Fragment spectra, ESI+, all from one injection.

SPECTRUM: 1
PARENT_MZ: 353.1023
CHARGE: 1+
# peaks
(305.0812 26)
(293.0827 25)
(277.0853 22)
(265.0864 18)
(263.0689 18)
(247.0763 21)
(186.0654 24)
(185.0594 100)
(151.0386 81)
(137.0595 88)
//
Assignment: Composition C20H17O6+; not identified further. Confidence 1.00. Retention time: 394 s.
Annotated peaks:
  137.0595 C8H9O2+
  151.0386 C8H7O3+
  185.0594 C12H9O2+
  263.0689 C17H11O3+ loss of C3H6O3
  265.0864 C17H13O3+ loss of C3H4O3
  277.0853 C18H13O3+ loss of C2H4O3
  305.0812 C19H13O4+ loss of CH4O2

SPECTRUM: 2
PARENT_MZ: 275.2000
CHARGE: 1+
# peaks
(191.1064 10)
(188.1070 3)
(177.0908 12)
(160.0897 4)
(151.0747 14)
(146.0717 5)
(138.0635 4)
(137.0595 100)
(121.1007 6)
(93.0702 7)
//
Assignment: Composition C18H27O2+; not identified further. Confidence 0.99. Retention time: 401 s.
Annotated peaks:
  93.0702 C7H9+
  121.1007 C9H13+
  137.0595 C8H9O2+
  151.0747 C9H11O2+
  177.0908 C11H13O2+ loss of C7H14
  191.1064 C12H15O2+ loss of C6H12

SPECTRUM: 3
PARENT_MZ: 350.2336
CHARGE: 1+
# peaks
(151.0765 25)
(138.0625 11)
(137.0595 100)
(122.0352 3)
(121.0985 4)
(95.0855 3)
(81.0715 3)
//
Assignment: Composition C20H32NO4+; not identified further. Confidence 0.98. Retention time: 419 s.
Annotated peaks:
  137.0595 C8H9O2+

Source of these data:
Source given for the study: food metagenome
MS platform: maXis
Material: Other_vegetables_spices_mix_NFS
Setting: solid material, frozen
Extract: ethanol-water (19:1)
Food category: food_source_plant
Method: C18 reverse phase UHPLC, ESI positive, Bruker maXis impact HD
Data set: GFOP - Food - Beverage - Data set 1
Tags: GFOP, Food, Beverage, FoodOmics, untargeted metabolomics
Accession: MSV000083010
